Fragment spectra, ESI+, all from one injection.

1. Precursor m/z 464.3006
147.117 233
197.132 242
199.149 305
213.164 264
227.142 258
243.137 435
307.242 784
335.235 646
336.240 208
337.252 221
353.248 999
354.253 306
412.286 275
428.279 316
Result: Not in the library, but it fragments like 3-alpha-7-beta-12-keto (CC(CCC(=O)O)C1CCC2C3C(O)CC4CC(O)CCC4(C)C3CC(=O)C12C) offset by +57.0215 = +C2H3NO. That gives C26H41NO6 ([M+H]+). The link is tentative. Observed at 268 s.
Annotated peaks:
428.279: C26H38NO4+ (loss of 2 H2O)
353.248: C24H33O2+
335.235: C24H31O+
307.242: C23H31+
243.137: C16H19O2+
227.142: C16H19O+
213.164: C16H21+
197.132: C15H17+
147.117: C11H15+

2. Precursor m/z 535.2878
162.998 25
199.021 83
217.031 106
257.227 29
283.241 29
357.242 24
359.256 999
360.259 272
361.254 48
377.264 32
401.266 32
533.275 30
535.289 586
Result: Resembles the [M+Na]+ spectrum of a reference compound (CC(CCC(=O)O)C1CCC2C3CCC4CC(OC5OC(C(=O)O)C(O)C(O)C5O)CCC4(C)C3CC(O)C12C, m/z 591.3140); the precursor differs by -C3H4O. That gives C27H44O9 ([M+Na]+). The formula is firmer than the structure. Observed at 286 s.
Annotated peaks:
535.289: C27H44NaO9+ precursor
377.264: C21H38NaO4+
359.256: C21H36NaO3+
283.241: C21H31+
217.031: C6H10NaO7+
199.021: C6H8NaO6+

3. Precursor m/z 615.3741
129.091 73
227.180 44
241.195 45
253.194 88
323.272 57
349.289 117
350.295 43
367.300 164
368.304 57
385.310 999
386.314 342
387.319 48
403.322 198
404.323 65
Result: Ion C32H55O11+, likely [M+H]+ of C32H54O11; structure open. Likely class: Steroids and steroid derivatives. (p = 0.94). Observed at 284 s.
Annotated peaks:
403.322: C26H43O3+
385.310: C26H41O2+
323.272: C24H35+
253.194: C19H25+
241.195: C18H25+
227.180: C17H23+
129.091: C7H13O2+

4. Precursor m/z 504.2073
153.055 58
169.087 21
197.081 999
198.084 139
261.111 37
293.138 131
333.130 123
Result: Ion C22H34NO12+, likely [M+NH4]+ of C22H30O12; structure open. (p = 0.98). Observed at 217 s.
Annotated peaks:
293.138: C16H21O5+
197.081: C10H13O4+
153.055: C8H9O3+

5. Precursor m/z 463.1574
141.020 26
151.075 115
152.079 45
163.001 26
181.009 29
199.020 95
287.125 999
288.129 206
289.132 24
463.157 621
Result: Ion C21H28NaO10+, likely [M+Na]+ of C21H28O10; structure open. (p = 0.96). Observed at 226 s.
Structure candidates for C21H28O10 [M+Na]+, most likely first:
gamma-CEHC glucuronide, Cc1c(OC2OC(C(=O)O)C(O)C(O)C2O)cc2c(c1C)OC(C)(CCC(=O)O)CC2 (0.44)
other (0.56)
Annotated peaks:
463.157: C21H28NaO10+ precursor
287.125: C15H20NaO4+
199.020: C6H8NaO6+
151.075: C9H11O2+

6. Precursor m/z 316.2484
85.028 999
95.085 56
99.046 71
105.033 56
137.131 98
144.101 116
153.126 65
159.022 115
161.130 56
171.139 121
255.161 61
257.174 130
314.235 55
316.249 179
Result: Fragments are those of a acylcarnitine. Mass fits CAR 10:0, C17H33NO4, as [M+H]+. The spectrum gives chain length, not branching or attachment site. Observed at 280 s.
Annotated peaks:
316.249: C17H34NO4+ precursor
257.174: C14H25O4+ (loss of C3H9N)
144.101: C7H14NO2+
105.033: C7H5O+
95.085: C7H11+
85.028: C4H5O2+

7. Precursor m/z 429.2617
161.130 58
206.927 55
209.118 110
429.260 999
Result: The ion is C24H38NaO5+. (p = 0.90). Observed at 295 s.
Annotated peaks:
429.260: C24H38NaO5+ precursor
209.118: C12H17O3+

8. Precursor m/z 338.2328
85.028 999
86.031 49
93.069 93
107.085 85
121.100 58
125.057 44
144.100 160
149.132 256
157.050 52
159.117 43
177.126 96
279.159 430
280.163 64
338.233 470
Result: Fragments are those of a acylcarnitine. Mass fits CAR 12:3, C19H31NO4, as [M+H]+. Observed at 272 s.
Annotated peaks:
338.233: C19H32NO4+ precursor
279.159: C16H23O4+ (loss of C3H9N)
177.126: C12H17O+
159.117: C12H15+
157.050: C7H9O4+
149.132: C11H17+
121.100: C9H13+
107.085: C8H11+
93.069: C7H9+
85.028: C4H5O2+

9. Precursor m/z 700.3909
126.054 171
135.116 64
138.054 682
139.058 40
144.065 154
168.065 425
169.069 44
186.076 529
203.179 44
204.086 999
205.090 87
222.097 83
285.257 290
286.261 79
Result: Ion C35H58NO13+, likely [M+H]+ of C35H57NO13; structure open. (p = 0.91). Observed at 261 s.
Annotated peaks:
285.257: C21H33+
222.097: C8H16NO6+
204.086: C8H14NO5+
203.179: C15H23+
186.076: C8H12NO4+
168.065: C8H10NO3+
144.065: C6H10NO3+
138.054: C7H8NO2+
135.116: C10H15+
126.054: C6H8NO2+

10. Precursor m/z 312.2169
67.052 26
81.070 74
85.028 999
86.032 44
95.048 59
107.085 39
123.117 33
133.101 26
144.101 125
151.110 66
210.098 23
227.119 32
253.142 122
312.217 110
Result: [M+H]+ of CAR 10:2, C17H29NO4 (rule-based lipid annotation). Observed at 267 s.
Annotated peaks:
312.217: C17H30NO4+ precursor
253.142: C14H21O4+ (loss of C3H9N)
151.110: C10H15O+
144.101: C7H14NO2+
95.048: C6H7O+
85.028: C4H5O2+
81.070: C6H9+

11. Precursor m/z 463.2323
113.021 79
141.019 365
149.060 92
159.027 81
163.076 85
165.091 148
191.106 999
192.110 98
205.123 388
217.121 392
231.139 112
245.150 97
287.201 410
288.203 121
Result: The ion is C25H35O8+. (p = 0.98). Observed at 328 s.
Annotated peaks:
287.201: C19H27O2+
217.121: C14H17O2+
205.123: C13H17O2+
191.106: C12H15O2+
165.091: C10H13O2+
149.060: C9H9O2+
141.019: C6H5O4+

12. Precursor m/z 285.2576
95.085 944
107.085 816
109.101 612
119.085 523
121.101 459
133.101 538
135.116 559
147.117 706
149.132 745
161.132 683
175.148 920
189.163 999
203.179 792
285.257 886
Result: The ion is C21H33+. May be an in-source fragment. (p = 1.00). Observed at 304 s.
Annotated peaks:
285.257: C21H33+ precursor
203.179: C15H23+ (loss of C6H10)
189.163: C14H21+ (loss of C7H12)
175.148: C13H19+
161.132: C12H17+
149.132: C11H17+
147.117: C11H15+
135.116: C10H15+
133.101: C10H13+
121.101: C9H13+
119.085: C9H11+
109.101: C8H13+
107.085: C8H11+
95.085: C7H11+

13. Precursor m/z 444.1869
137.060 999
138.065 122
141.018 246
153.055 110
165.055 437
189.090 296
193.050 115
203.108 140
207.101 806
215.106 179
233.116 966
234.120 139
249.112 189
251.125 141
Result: Ion C20H30NO10+, likely [M+NH4]+ of C20H26O10; structure open. Likely class: Organooxygen compounds. (p = 0.92). Observed at 212 s.
Structure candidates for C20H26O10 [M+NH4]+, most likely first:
delta-CEHC glucuronide, Cc1cc(OC2OC(C(=O)O)C(O)C(O)C2O)cc2c1OC(C)(CCC(=O)O)CC2 (0.13)
other (0.87)
Annotated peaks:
249.112: C14H17O4+
233.116: C14H17O3+
215.106: C14H15O2+
207.101: C12H15O3+
193.050: C10H9O4+
165.055: C9H9O3+
153.055: C8H9O3+
141.018: C6H5O4+
137.060: C8H9O2+

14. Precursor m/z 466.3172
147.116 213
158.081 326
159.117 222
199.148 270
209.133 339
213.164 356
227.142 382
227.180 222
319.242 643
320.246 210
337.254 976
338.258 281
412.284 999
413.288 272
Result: Putatively glycocholic acid (C26H43NO6, [M+H]+): C1CC(C(C)CCC(=O)NCC(=O)O)C2(C)C(O)CC3C(C(O)CC4CC(O)CCC43C)C12. Observed at 252 s.
Annotated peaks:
412.284: C26H38NO3+ (loss of 3 H2O)
319.242: C24H31+
227.142: C16H19O+
213.164: C16H21+
209.133: C16H17+
199.148: C15H19+
159.117: C12H15+
158.081: C7H12NO3+ (piece *C(C)CCC(=O)NCC(=O)O)
147.116: C11H15+

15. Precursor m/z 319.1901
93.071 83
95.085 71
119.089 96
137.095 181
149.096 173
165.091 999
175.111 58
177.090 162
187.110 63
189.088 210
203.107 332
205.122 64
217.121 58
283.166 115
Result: Ion C19H27O4+, likely [M+H]+ of C19H26O4; structure open. (p = 0.92). Observed at 313 s.
Annotated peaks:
217.121: C14H17O2+
205.122: C13H17O2+
203.107: C13H15O2+
177.090: C11H13O2+
175.111: C12H15O+
165.091: C10H13O2+
149.096: C10H13O+
137.095: C9H13O+
95.085: C7H11+

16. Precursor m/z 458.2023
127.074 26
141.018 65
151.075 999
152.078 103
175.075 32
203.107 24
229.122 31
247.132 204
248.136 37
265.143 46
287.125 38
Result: Ion C21H32NO10+, likely [M+NH4]+ of C21H28O10; structure open. Likely class: Organooxygen compounds. (p = 1.00). Observed at 226 s.
Structure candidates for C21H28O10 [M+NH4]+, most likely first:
gamma-CEHC glucuronide, Cc1c(OC2OC(C(=O)O)C(O)C(O)C2O)cc2c(c1C)OC(C)(CCC(=O)O)CC2 (0.45)
other (0.55)
Annotated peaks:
265.143: C15H21O4+
247.132: C15H19O3+
151.075: C9H11O2+
141.018: C6H5O4+

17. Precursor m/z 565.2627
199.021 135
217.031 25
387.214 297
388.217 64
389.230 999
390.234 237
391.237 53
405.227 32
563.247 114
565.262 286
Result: Level 3: related to the [M+Na]+ ion of Cholic acid glucuronide, CC(CCC(=O)O)C1CCC2C3C(O)CC4CC(OC5OC(C(=O)O)C(O)C(O)C5O)CCC4(C)C3CC(O)C12C, with -C3H6 (-42.0470 Da). Likely C27H42O11, observed as [M+Na]+. The scaffold is a hypothesis. Observed at 240 s.
Annotated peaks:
565.262: C27H42NaO11+ precursor
389.230: C21H34NaO5+
217.031: C6H10NaO7+
199.021: C6H8NaO6+

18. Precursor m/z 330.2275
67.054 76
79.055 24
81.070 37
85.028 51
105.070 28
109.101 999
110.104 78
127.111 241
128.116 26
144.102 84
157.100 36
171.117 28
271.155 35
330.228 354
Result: The ion is C17H32NO5+. (p = 1.00). Observed at 233 s.
Annotated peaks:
330.228: C17H32NO5+ precursor
144.102: C7H14NO2+
127.111: C8H15O+
109.101: C8H13+
85.028: C4H5O2+
67.054: C5H7+

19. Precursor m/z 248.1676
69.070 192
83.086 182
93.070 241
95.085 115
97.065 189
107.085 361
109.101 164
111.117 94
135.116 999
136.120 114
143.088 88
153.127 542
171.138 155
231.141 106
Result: Precursor ion composition C12H26NO2S+; no structure assigned. Observed at 262 s.
Annotated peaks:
231.141: C12H23O2S+ (loss of NH3)
171.138: C10H19O2+ (loss of C2H7NS)
153.127: C10H17O+ (loss of C2H9NOS)
143.088: C8H15S+
135.116: C10H15+
111.117: C8H15+
109.101: C8H13+
107.085: C8H11+
97.065: C6H9O+
95.085: C7H11+
93.070: C7H9+
83.086: C6H11+
69.070: C5H9+

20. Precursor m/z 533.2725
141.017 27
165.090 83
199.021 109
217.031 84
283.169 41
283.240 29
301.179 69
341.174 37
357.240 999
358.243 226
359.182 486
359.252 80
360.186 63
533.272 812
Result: Ion C27H42NaO9+, likely [M+Na]+ of C27H42O9; structure open. (p = 0.97). Observed at 277 s.
Structure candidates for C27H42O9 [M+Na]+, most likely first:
17alpha-hydroxypregnanolone glucuronide, CC(=O)C1(O)CCC2C3CCC4CC(OC5OC(C(=O)O)C(O)C(O)C5O)CCC4(C)C3CCC21C (0.18)
CC12CCC(O)CC1CCC1C2CCC2(C)C(C(=O)COC3OC(C(=O)O)C(O)C(O)C3O)CCC12 (0.06)
CC12CCC(OC3OC(C(=O)O)C(O)C(O)C3O)CC1CCC1C2CCC2(C)C(C(=O)CO)CCC12 (0.04)
other (0.72)
Annotated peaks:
533.272: C27H42NaO9+ precursor
359.182: C19H28NaO5+
357.240: C21H34NaO3+
301.179: C19H25O3+
283.169: C19H23O2+
217.031: C6H10NaO7+
199.021: C6H8NaO6+
165.090: C10H13O2+

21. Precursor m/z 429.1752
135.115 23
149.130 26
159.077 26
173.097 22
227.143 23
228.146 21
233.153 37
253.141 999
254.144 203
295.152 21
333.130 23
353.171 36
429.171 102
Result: The ion is C18H30NaO10+. (p = 0.98). Observed at 218 s.
Annotated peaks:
429.171: C18H30NaO10+ precursor
253.141: C12H22NaO4+

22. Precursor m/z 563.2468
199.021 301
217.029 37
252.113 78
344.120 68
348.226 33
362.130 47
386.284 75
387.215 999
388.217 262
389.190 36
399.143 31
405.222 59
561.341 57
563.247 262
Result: Ion C27H40NaO11+, likely [M+Na]+ of C27H40O11; structure open. (p = 0.96). Observed at 248 s.
Structure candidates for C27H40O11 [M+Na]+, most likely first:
Tetrahydroaldosterone-3-glucuronide, CC12CCC(OC3OC(C(=O)O)C(O)C(O)C3O)CC1CCC1C2C2CC3(C(O)O2)C(C(=O)CO)CCC13 (0.16)
CC12CCC(O)CC1CCC1C2C(=O)CC2(C)C1CCC2(O)C(=O)COC1OC(C(=O)O)C(O)C(O)C1O (0.12)
other (0.72)
Annotated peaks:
563.247: C27H40NaO11+ precursor
405.222: C21H34NaO6+
387.215: C21H32NaO5+
199.021: C6H8NaO6+

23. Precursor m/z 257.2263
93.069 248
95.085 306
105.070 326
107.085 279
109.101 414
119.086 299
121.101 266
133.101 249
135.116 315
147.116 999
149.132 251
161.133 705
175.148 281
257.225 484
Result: The ion is C19H29+. (p = 1.00). Observed at 286 s.
Structure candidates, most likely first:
Androstane-3,17-diol, CC12CCC3C(CCC4CC(O)CCC43C)C1CCC2O as [M+H-2H2O]+ (0.17)
CC12CCCC1C1CC=C3CC(O)CCC3(C)C1CC2 as [M+H-H2O]+ (0.09)
CC12CCCC=C1CCC1C2CCC2(C)C(O)CCC12 as [M+H-H2O]+ (0.09)
other (0.65)
Annotated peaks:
257.225: C19H29+ precursor
175.148: C13H19+ (loss of C6H10)
161.133: C12H17+ (loss of C7H12)
149.132: C11H17+
147.116: C11H15+
135.116: C10H15+
133.101: C10H13+
121.101: C9H13+
119.086: C9H11+
109.101: C8H13+
107.085: C8H11+
105.070: C8H9+
95.085: C7H11+
93.069: C7H9+

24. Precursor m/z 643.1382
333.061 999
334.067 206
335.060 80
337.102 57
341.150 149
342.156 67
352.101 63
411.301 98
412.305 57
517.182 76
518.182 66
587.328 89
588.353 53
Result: The ion is C24H28N8NaO8S2+. (p = 0.98). Observed at 235 s.
Annotated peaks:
518.182: C22H28N7O6S+

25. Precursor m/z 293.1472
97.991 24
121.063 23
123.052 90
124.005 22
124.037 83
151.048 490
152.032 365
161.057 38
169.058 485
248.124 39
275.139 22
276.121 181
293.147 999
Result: The ion is C13H22N2NaO4+. (p = 1.00). Observed at 212 s.
Annotated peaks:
293.147: C13H22N2NaO4+ precursor
276.121: C13H19NNaO4+ (loss of NH3)
248.124: C12H19NNaO3+ (loss of CH3NO)
169.058: C5H10N2NaO3+
161.057: C8H10NaO2+
152.032: C5H7NNaO3+
151.048: C5H8N2NaO2+
124.037: C4H7NNaO2+
123.052: C4H8N2NaO+

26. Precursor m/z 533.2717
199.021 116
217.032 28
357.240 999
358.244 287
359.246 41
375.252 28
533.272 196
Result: Level 3: related to the [M+Na]+ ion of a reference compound, CC(CCC(=O)O)C1CCC2C3CCC4CC(OC5OC(C(=O)O)C(O)C(O)C5O)CCC4(C)C3CC(O)C12C, with -C3H6O (-58.0419 Da). Ion C27H42NaO9+, neutral C27H42O9. Observed at 298 s.
Annotated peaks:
533.272: C27H42NaO9+ precursor
375.252: C23H35O4+
357.240: C21H34NaO3+
217.032: C6H10NaO7+
199.021: C6H8NaO6+

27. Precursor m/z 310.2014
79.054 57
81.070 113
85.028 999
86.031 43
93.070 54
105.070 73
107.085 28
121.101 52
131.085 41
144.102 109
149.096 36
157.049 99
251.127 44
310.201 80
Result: CAR 10:3, C17H27NO4, [M+H]+; acylcarnitine by its class-specific fragments. Observed at 239 s.
Annotated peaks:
310.201: C17H28NO4+ precursor
251.127: C14H19O4+ (loss of C3H9N)
157.049: C7H9O4+
144.102: C7H14NO2+
131.085: C10H11+
121.101: C9H13+
105.070: C8H9+
93.070: C7H9+
85.028: C4H5O2+
81.070: C6H9+
79.054: C6H7+

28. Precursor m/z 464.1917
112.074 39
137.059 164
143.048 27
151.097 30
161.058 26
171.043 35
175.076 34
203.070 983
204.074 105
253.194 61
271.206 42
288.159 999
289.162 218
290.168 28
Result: Ion C23H30NO9+, likely [M+H]+ of C23H29NO9; structure open. (p = 0.94). Observed at 249 s.
Structure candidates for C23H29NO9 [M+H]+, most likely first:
COc1cc(C=CC=CC(=O)N2CCCCC2)ccc1OC1OC(C(=O)O)C(O)C(O)C1O (in silico) (0.20)
other (0.80)
Annotated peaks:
288.159: C17H22NO3+
253.194: C19H25+
203.070: C12H11O3+
137.059: C8H9O2+

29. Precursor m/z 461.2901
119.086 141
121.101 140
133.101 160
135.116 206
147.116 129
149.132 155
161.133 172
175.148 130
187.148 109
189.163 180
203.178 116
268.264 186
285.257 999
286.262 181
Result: The ion is C27H41O6+. Likely class: Steroids and steroid derivatives. (p = 1.00). Observed at 307 s.
Structure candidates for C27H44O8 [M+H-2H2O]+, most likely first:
Pregnanediol glucuronide, CC(O)C1CCC2C3CCC4CC(OC5OC(C(=O)O)C(O)C(O)C5O)CCC4(C)C3CCC12C (0.27)
other (0.73)
Annotated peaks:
285.257: C21H33+
203.178: C15H23+
189.163: C14H21+
187.148: C14H19+
175.148: C13H19+
149.132: C11H17+
147.116: C11H15+
135.116: C10H15+
133.101: C10H13+
121.101: C9H13+
119.086: C9H11+

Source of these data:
Organism or sample type: Homo sapiens
Mass spectrometer: maXis
Method: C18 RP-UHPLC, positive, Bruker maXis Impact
Treatment: after probiotic supplement
Clinical group: pregnant
Material: urine
Title: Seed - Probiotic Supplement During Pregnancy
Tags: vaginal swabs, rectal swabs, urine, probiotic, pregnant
